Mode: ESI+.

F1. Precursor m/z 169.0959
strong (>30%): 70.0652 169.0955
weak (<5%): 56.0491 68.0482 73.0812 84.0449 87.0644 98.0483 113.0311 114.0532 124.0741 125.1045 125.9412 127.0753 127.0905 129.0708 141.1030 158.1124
Best ion formula, uncertain: C8H13N2O2+. RT = 0.7 min.
Fragment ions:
  169.0955 C8H13N2O2+ (precursor)
  141.1030 C7H13N2O+ loss of CO
  127.0753 C7H11O2+ loss of CH2N2
  114.0532 C5H8NO2+ loss of C3H5N
  84.0449 C4H6NO+ loss of C4H7NO
  70.0652 C4H8N+ loss of C4H5NO2
  56.0491 C3H6N+ loss of C5H7NO2

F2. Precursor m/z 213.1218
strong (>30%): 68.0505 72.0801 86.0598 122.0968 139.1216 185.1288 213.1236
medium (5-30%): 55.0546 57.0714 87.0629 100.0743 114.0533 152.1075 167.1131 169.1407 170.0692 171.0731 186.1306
Ion C10H17N2O3+, likely [M+H]+ of C10H16N2O3; structure open. Class: Carboxylic acids and derivatives. RT = 0.7 min.
Fragment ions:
  213.1236 C10H17N2O3+ (precursor)
  185.1288 C9H17N2O2+ loss of CO
  152.1075 C9H14NO+ loss of CH3NO2
  139.1216 C8H15N2+ loss of C2H2O3
  122.0968 C8H12N+ loss of C2H5NO3
  114.0533 C5H8NO2+ loss of C5H9NO
  100.0743 C5H10NO+ loss of C5H7NO2
  86.0598 C4H8NO+ loss of C6H9NO2
  72.0801 C4H10N+ loss of C6H7NO3
  68.0505 C4H6N+ loss of C6H11NO3
  55.0546 C4H7+ loss of C6H10N2O3
Possible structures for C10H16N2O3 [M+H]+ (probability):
  CC(C)C1NC(=O)C2CC(O)CN2C1=O 0.48
  CC(C)C1NC(=O)C2C(O)CCN2C1=O 0.06
  not listed 0.46

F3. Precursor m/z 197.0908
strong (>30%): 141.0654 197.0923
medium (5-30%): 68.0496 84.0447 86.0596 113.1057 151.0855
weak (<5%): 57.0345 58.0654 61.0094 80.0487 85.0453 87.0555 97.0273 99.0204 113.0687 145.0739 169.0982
Ion formula C9H13N2O3+; adduct and structure open. RT = 0.8 min.
Fragment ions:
  197.0923 C9H13N2O3+ (precursor)
  169.0982 C8H13N2O2+ loss of CO
  151.0855 C8H11N2O+ loss of CH2O2
  141.0654 C6H9N2O2+ loss of C3H4O
  113.1057 C6H13N2+ loss of C3O3
  87.0555 C3H7N2O+ loss of C6H6O2
  86.0596 C4H8NO+ loss of C5H5NO2
  84.0447 C4H6NO+ loss of C5H7NO2
  68.0496 C4H6N+ loss of C5H7NO3
  58.0654 C3H8N+ loss of C6H5NO3
Possible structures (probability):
  CC=C1NC(=O)C2CC(O)CN2C1=O as [M+H]+ (in silico) 0.11
  O=C1NC(CCO)C(=O)N2CC(O)CC12 as [M+H-H2O]+ 0.05
  not listed 0.84

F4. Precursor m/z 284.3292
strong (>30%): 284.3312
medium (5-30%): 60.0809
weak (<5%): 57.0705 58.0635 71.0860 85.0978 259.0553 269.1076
Ion C19H42N+, likely [M]+ of C19H42N; structure open. RT = 2.9 min.
Fragment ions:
  284.3312 C19H42N+ (precursor)
  71.0860 C5H11+
  60.0809 C3H10N+
  58.0635 C3H8N+
  57.0705 C4H9+
Possible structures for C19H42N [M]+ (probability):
  cetrimonium, CCCCCCCCCCCCCCCC[N+](C)(C)C 0.17
  not listed 0.83

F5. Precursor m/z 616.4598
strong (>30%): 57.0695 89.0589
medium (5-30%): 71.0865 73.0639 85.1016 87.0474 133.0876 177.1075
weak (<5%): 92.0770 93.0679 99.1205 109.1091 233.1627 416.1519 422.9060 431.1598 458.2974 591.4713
Ion C30H66NO11+, likely [M+NH4]+ of C30H62O11; structure open. Class: Organooxygen compounds. RT = 2.3 min.
Fragment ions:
  89.0589 C4H9O2+
  85.1016 C6H13+
  73.0639 C4H9O+
  71.0865 C5H11+
  57.0695 C4H9+
Possible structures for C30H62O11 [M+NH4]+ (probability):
  CCCCCCCCCCOCCOCCOCCOCCOCCOCCOCCOCCOCCOCCO 0.46
  not listed 0.54

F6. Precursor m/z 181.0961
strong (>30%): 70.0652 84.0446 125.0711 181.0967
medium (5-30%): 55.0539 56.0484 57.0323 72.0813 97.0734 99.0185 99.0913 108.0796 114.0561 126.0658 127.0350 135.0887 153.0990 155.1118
Ion formula C9H13N2O2+; adduct and structure open. RT = 0.5 min.
Fragment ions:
  181.0967 C9H13N2O2+ (precursor)
  125.0711 C6H9N2O+ loss of C3H4O
  114.0561 C5H8NO2+ loss of C4H5N
  108.0796 C7H10N+ loss of C2H3NO2
  99.0913 C5H11N2+ loss of C4H2O2
  99.0185 C3H3N2O2+ loss of C6H10
  84.0446 C4H6NO+ loss of C5H7NO
  72.0813 C4H10N+ loss of C5H3NO2
  70.0652 C4H8N+ loss of C5H5NO2
  57.0323 C3H5O+ loss of C6H8N2O
  56.0484 C3H6N+ loss of C6H7NO2
  55.0539 C4H7+ loss of C5H6N2O2

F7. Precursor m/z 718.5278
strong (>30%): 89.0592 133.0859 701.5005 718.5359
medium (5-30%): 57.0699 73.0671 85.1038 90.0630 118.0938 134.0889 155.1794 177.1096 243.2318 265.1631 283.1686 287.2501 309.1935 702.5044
Ion formula C35H76NO13+; adduct and structure open. RT = 2.4 min.
Fragment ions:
  718.5359 C35H76NO13+ (precursor)
  702.5044 C34H72NO13+ loss of CH4
  701.5005 C35H73O13+ loss of NH3
  283.1686 C19H23O2+
  265.1631 C12H25O6+
  243.2318 C15H31O2+
  155.1794 C11H23+
  133.0859 C6H13O3+
  89.0592 C4H9O2+
  57.0699 C4H9+

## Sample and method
Organism or sample type: Antarctic bacteria
Instrument: Agilent QTOF
Preparation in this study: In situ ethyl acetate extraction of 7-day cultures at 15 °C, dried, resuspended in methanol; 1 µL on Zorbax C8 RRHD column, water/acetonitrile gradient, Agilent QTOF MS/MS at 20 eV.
Treatment: sodium nitroprusside (SNP)
Project: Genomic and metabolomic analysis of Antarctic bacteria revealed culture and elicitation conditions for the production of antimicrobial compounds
Keywords: Metabolome, Antarctic, Bacteria
